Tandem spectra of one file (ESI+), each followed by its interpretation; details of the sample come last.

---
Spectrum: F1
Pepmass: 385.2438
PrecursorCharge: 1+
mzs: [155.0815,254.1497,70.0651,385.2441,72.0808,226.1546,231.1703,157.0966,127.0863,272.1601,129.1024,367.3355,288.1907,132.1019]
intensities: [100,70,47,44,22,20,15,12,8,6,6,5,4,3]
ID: C18H33N4O5+; most likely C18H32N4O5 as [M+H]+. No structure assigned. Class: Polypeptides. It comes off at 9.2 min.
Peaks: 70.0651 C4H8N+ | 72.0808 C4H10N+ | 127.0863 C6H11N2O+ | 129.1024 C6H13N2O+ | 155.0815 C7H11N2O2+ | 157.0966 C7H13N2O2+ | 226.1546 C11H20N3O2+ | 231.1703 C11H23N2O3+ | 254.1497 C12H20N3O3+ | 272.1601 C12H22N3O4+ | 385.2441 C18H33N4O5+ (precursor)
Candidates for C18H32N4O5 [M+H]+, with the chance of each: CC(C)CC(NC(=O)C(NC(=O)CNC(=O)C1CCCN1)C(C)C)C(=O)O (in silico) 10% | CCC(C)C(NC(=O)C(NC(=O)CNC(=O)C1CCCN1)C(C)C)C(=O)O (in silico) 7% | none of these 83%

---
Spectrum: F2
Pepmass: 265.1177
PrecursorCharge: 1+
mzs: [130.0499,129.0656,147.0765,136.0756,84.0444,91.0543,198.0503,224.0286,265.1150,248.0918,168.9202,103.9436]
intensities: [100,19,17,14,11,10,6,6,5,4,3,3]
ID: Neutral formula C13H16N2O4 ([M+H]+); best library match Phenylacetylglutamine, SMILES N=C(O)CCC(N=C(O)Cc1ccccc1)C(=O)O. Class: Carboxylic acids and derivatives. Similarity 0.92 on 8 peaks. It comes off at 9.2 min.
Peaks: 84.0444 C4H6NO+ | 91.0543 C7H7+ benzyl/tropylium | 129.0656 C5H9N2O2+ | 130.0499 C5H8NO3+ | 136.0756 C8H10NO+ | 147.0765 C5H11N2O3+ | 248.0918 C13H14NO4+ | 265.1150 C13H17N2O4+ (precursor)

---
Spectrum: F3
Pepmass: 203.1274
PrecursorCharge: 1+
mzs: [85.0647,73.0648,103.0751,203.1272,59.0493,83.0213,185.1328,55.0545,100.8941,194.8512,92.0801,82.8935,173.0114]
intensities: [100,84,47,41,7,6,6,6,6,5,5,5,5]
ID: Composition C10H19O4+; not identified further. It comes off at 9.3 min.
Peaks: 55.0545 C4H7+ | 59.0493 C3H7O+ | 73.0648 C4H9O+ | 85.0647 C5H9O+ | 103.0751 C5H11O2+ | 203.1272 C10H19O4+ (precursor)
Candidates for C10H18O4 [M+H]+, with the chance of each: 1,4-Butanediol diglycidyl ether, C(CCOCC1CO1)COCC1CO1 18% | none of these 82%

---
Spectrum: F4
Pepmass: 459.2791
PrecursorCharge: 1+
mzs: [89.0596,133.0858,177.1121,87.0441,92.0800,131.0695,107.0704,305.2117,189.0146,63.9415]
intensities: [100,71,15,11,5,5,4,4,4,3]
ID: Best structure, with high confidence: decaethylene glycol, OCCOCCOCCOCCOCCOCCOCCOCCOCCOCCO (C20H42O11, [M+H]+). Class: Organooxygen compounds. It comes off at 9.4 min.
Peaks: 87.0441 C4H7O2+ | 89.0596 C4H9O2+ | 107.0704 C4H11O3+ | 131.0695 C6H11O3+ | 133.0858 C6H13O3+ | 177.1121 C8H17O4+
Candidates for C20H42O11 [M+H]+, with the chance of each: decaethylene glycol, OCCOCCOCCOCCOCCOCCOCCOCCOCCOCCO 91% | none of these 9%

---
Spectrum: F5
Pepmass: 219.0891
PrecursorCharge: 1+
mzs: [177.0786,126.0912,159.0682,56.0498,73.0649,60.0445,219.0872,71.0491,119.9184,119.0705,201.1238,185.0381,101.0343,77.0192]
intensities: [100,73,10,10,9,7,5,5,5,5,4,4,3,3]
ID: C9H16ClN2O2+; most likely C9H15ClN2O2 as [M+H]+. No structure assigned. It comes off at 9.5 min.
Peaks: 56.0498 C3H6N+ | 60.0445 C2H6NO+ | 71.0491 C4H7O+ | 73.0649 C4H9O+ | 126.0912 C7H12NO+ | 159.0682 C7H12ClN2+ | 177.0786 C7H14ClN2O+ | 219.0872 C9H16ClN2O2+ (precursor)

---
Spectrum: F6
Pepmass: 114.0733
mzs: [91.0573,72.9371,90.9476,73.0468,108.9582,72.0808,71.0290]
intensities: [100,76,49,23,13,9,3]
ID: No confident match or formula. It comes off at 9.5 min.

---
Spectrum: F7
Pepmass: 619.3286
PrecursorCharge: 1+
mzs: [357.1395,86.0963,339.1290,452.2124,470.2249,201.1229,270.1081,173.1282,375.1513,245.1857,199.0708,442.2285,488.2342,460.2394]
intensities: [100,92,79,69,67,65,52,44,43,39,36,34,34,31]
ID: C26H47N6O11+; most likely C26H46N6O11 as [M+H]+. No structure assigned. It comes off at 9.6 min.
Peaks: 86.0963 C5H12N+ | 173.1282 C8H17N2O2+ | 199.0708 C8H11N2O4+ | 201.1229 C9H17N2O3+ | 245.1857 C12H25N2O3+ | 270.1081 C11H16N3O5+ | 375.1513 C14H23N4O8+ | 452.2124 C19H34NO11+ | 460.2394 C19H34N5O8+ | 470.2249 C20H32N5O8+ | 488.2342 C20H34N5O9+

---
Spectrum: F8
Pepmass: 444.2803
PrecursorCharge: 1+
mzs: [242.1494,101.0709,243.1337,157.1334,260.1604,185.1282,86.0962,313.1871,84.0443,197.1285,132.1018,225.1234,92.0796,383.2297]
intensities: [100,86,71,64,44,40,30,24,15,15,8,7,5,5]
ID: C20H38N5O6+; most likely C20H37N5O6 as [M+H]+. No structure assigned. It comes off at 9.7 min.
Peaks: 84.0443 C4H6NO+ | 86.0962 C5H12N+ | 101.0709 C4H9N2O+ | 132.1018 C6H14NO2+ | 157.1334 C8H17N2O+ | 185.1282 C9H17N2O2+ | 197.1285 C10H17N2O2+ | 225.1234 C11H17N2O3+ | 242.1494 C11H20N3O3+ | 243.1337 C11H19N2O4+ | 260.1604 C11H22N3O4+ | 313.1871 C14H25N4O4+

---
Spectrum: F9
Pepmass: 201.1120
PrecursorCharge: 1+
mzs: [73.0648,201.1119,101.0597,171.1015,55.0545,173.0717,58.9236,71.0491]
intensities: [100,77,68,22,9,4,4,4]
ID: Composition C10H17O4+; not identified further. It comes off at 9.7 min.
Peaks: 55.0545 C4H7+ | 73.0648 C4H9O+ | 101.0597 C5H9O2+ | 171.1015 C9H15O3+ | 201.1119 C10H17O4+ (precursor)

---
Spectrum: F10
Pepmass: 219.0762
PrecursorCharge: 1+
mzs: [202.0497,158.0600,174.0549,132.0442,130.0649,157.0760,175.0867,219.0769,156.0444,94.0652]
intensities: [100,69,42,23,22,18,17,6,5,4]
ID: C11H11N2O3+; most likely C11H10N2O3 as [M+H]+. No structure assigned. It comes off at 9.8 min.
Peaks: 130.0649 C9H8N+ | 132.0442 C8H6NO+ | 156.0444 C10H6NO+ | 157.0760 C10H9N2+ | 158.0600 C10H8NO+ | 174.0549 C10H8NO2+ | 175.0867 C10H11N2O+ | 202.0497 C11H8NO3+ | 219.0769 C11H11N2O3+ (precursor)
Candidates for C11H10N2O3 [M+H]+, with the chance of each: 2-amino-3-(2-oxoindol-3-yl)propanoic acid, NC(CC1=c2ccccc2=NC1=O)C(=O)O 15% | 2-amino-2-(4-oxo-1H-quinolin-3-yl)acetic acid, NC(C(=O)O)c1c[nH]c2ccccc2c1=O 5% | 2-amino-3-(1H-indol-3-yl)-3-oxopropanoic acid, NC(C(=O)O)C(=O)c1c[nH]c2ccccc12 4% | none of these 76%

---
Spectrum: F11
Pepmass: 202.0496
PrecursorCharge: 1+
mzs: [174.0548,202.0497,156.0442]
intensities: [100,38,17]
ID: Composition C11H8NO3+; not identified further. It comes off at 9.8 min.
Peaks: 156.0442 C10H6NO+ | 174.0548 C10H8NO2+ | 202.0497 C11H8NO3+ (precursor)

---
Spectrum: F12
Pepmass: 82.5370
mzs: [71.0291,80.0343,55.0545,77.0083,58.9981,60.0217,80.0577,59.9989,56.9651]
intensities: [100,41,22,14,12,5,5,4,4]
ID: No confident match or formula. It comes off at 9.9 min.

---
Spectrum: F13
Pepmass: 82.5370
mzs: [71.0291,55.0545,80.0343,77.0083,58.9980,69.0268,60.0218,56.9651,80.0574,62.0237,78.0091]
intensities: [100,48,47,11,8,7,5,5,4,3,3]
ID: Not annotated. It comes off at 10.0 min.

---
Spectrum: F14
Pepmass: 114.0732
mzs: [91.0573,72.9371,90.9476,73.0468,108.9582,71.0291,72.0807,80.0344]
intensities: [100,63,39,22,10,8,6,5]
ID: Unassigned. It comes off at 10.0 min.

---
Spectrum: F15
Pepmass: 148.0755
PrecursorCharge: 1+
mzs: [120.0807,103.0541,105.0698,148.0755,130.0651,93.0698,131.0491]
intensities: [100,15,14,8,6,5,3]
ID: Composition C9H10NO+; not identified further. It comes off at 10.1 min.
Peaks: 93.0698 C7H9+ | 103.0541 C8H7+ | 105.0698 C8H9+ | 120.0807 C8H10N+ | 130.0651 C9H8N+ | 148.0755 C9H10NO+ (precursor)

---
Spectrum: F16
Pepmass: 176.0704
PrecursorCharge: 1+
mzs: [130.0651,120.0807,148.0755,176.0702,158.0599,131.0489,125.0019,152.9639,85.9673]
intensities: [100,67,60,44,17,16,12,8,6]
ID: C10H10NO2+; most likely C10H9NO2 as [M+H]+. No structure assigned. It comes off at 10.1 min.
Peaks: 120.0807 C8H10N+ | 130.0651 C9H8N+ | 131.0489 C9H7O+ | 148.0755 C9H10NO+ | 158.0599 C10H8NO+ | 176.0702 C10H10NO2+ (precursor)

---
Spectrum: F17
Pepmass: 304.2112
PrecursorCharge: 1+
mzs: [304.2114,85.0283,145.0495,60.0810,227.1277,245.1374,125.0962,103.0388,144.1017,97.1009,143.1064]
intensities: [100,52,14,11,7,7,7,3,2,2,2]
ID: [M+H]+ of CAR 8:0;O, C15H29NO5 (rule-based lipid annotation). It comes off at 10.1 min.
Peaks: 60.0810 C3H10N+ | 85.0283 C4H5O2+ | 97.1009 C7H13+ | 103.0388 C4H7O3+ | 125.0962 C8H13O+ | 143.1064 C8H15O2+ | 144.1017 C7H14NO2+ | 145.0495 C6H9O4+ | 227.1277 C12H19O4+ | 245.1374 C12H21O5+ | 304.2114 C15H30NO5+ (precursor)

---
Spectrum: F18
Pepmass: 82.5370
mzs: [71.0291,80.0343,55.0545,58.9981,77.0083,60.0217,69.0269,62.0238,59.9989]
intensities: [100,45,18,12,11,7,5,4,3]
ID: Not annotated. It comes off at 10.1 min.

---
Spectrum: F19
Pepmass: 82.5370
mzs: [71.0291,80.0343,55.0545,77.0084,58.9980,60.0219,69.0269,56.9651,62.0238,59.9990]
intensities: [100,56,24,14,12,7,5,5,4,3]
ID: No annotation. It comes off at 10.3 min.

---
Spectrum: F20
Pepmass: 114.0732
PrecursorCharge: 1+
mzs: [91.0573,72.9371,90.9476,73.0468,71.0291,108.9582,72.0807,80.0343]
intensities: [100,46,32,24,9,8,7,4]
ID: No confident match or formula. It comes off at 10.4 min.

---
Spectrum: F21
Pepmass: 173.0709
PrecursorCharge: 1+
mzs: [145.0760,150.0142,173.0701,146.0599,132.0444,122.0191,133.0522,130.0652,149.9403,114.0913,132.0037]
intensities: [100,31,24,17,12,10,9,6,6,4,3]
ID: Composition C10H9N2O+; not identified further. It comes off at 10.5 min.
Peaks: 130.0652 C9H8N+ | 132.0444 C8H6NO+ | 145.0760 C9H9N2+ | 146.0599 C9H8NO+ | 173.0701 C10H9N2O+ (precursor)

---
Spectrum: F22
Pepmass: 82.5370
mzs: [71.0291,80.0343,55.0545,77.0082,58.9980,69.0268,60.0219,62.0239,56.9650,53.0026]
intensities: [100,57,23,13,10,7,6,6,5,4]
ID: No confident match or formula. It comes off at 10.6 min.

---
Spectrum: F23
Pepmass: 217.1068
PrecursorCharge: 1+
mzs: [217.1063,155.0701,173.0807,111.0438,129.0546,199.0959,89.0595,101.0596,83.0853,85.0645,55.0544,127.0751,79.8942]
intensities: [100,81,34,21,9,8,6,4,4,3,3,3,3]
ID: Composition C10H17O5+; not identified further. It comes off at 10.8 min.
Peaks: 83.0853 C6H11+ | 89.0595 C4H9O2+ | 101.0596 C5H9O2+ | 111.0438 C6H7O2+ | 129.0546 C6H9O3+ | 155.0701 C8H11O3+ | 173.0807 C8H13O4+ | 199.0959 C10H15O4+ | 217.1063 C10H17O5+ (precursor)

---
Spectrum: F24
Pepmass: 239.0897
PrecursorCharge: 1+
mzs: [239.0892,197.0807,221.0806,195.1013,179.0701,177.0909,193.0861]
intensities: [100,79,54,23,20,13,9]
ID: Unassigned. It comes off at 11.0 min.

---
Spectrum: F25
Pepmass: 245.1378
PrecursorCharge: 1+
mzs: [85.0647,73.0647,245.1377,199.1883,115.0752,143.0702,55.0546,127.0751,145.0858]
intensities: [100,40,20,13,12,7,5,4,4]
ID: Composition C12H21O5+; not identified further. It comes off at 11.0 min.
Peaks: 55.0546 C4H7+ | 73.0647 C4H9O+ | 85.0647 C5H9O+ | 115.0752 C6H11O2+ | 143.0702 C7H11O3+ | 245.1377 C12H21O5+ (precursor)

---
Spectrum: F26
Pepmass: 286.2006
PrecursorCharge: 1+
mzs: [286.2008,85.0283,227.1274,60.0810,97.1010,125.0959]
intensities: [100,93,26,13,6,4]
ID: Composition C15H28NO4+; not identified further. Class: Fatty Acyls. It comes off at 11.0 min.
Peaks: 60.0810 C3H10N+ | 85.0283 C4H5O2+ | 97.1010 C7H13+ | 227.1274 C12H19O4+ | 286.2008 C15H28NO4+ (precursor)

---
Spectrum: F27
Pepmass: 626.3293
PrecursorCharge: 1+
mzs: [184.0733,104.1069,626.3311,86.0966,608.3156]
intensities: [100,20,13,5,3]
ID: C28H53NO12P+; most likely C28H52NO12P as [M+H]+. No structure assigned. It comes off at 11.1 min.
Peaks: 86.0966 C5H12N+ | 104.1069 C5H14NO+ | 184.0733 C5H15NO4P+ | 626.3311 C28H53NO12P+ (precursor)

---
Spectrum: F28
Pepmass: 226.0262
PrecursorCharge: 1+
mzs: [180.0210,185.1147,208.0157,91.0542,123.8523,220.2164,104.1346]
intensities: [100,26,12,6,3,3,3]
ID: C10H9ClNO3+; most likely C10H8ClNO3 as [M+H]+. No structure assigned. It comes off at 11.1 min.
Peaks: 91.0542 C7H7+ | 180.0210 C9H7ClNO+ | 208.0157 C10H7ClNO2+
Candidates for C10H8ClNO3 [M+H]+, with the chance of each: 2-(5-chloro-2-oxo-1,3-dihydroindol-3-yl)acetic acid, O=C(O)CC1C(=O)Nc2ccc(Cl)cc21 11% | O=C(O)C1CC(c2ccccc2Cl)=NO1 9% | 2-(6-chloro-2-oxo-1,3-dihydroindol-3-yl)acetic acid, O=C(O)CC1C(=O)Nc2cc(Cl)ccc21 3% | none of these 77%

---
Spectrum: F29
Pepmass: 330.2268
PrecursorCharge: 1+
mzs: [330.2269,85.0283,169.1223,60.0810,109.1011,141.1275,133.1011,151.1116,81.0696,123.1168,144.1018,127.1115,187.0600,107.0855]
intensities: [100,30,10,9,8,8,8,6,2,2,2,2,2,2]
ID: [M+H]+ of CAR 10:1;O, C17H31NO5 (rule-based lipid annotation). It comes off at 11.3 min.
Peaks: 60.0810 C3H10N+ | 81.0696 C6H9+ | 85.0283 C4H5O2+ | 107.0855 C8H11+ | 109.1011 C8H13+ | 123.1168 C9H15+ | 127.1115 C8H15O+ | 133.1011 C10H13+ | 141.1275 C9H17O+ | 144.1018 C7H14NO2+ | 151.1116 C10H15O+ | 169.1223 C10H17O2+ | 187.0600 C8H11O5+ | 330.2269 C17H32NO5+ (precursor)

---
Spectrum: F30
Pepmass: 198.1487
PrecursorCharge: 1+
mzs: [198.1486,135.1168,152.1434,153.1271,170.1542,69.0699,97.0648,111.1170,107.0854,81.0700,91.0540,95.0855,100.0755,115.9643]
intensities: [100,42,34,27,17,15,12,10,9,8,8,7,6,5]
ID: Composition C11H20NO2+; not identified further. It comes off at 11.4 min.
Peaks: 69.0699 C5H9+ | 81.0700 C6H9+ | 91.0540 C7H7+ | 95.0855 C7H11+ | 97.0648 C6H9O+ | 100.0755 C5H10NO+ | 107.0854 C8H11+ | 111.1170 C8H15+ | 135.1168 C10H15+ | 152.1434 C10H18N+ | 153.1271 C10H17O+ | 170.1542 C10H20NO+ | 198.1486 C11H20NO2+ (precursor)
Candidates for C11H19NO2 [M+H]+, with the chance of each: azacyclododecane-2,12-dione, O=C1CCCCCCCCCC(=O)N1 11% | none of these 89%

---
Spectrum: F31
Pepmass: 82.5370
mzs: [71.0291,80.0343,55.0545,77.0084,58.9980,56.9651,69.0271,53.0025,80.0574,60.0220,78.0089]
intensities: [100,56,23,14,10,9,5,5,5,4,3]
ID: Unassigned. It comes off at 11.4 min.

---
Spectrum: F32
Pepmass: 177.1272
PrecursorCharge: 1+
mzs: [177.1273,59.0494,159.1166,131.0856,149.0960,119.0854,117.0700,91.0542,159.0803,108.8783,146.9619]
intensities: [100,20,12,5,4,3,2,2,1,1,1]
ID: Composition C12H17O+; not identified further. It comes off at 11.5 min.
Peaks: 59.0494 C3H7O+ | 91.0542 C7H7+ | 117.0700 C9H9+ | 119.0854 C9H11+ | 131.0856 C10H11+ | 149.0960 C10H13O+ | 159.1166 C12H15+ | 177.1273 C12H17O+ (precursor)

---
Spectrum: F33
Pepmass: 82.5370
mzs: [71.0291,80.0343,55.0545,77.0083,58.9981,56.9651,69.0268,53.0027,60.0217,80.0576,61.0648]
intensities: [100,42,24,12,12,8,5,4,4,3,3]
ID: Not annotated. It comes off at 11.5 min.

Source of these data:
Sample origin: Homo sapiens
Run details: material: plasma; method: LC-MS/MS positive, data-dependent MS2 setting IE0
Study: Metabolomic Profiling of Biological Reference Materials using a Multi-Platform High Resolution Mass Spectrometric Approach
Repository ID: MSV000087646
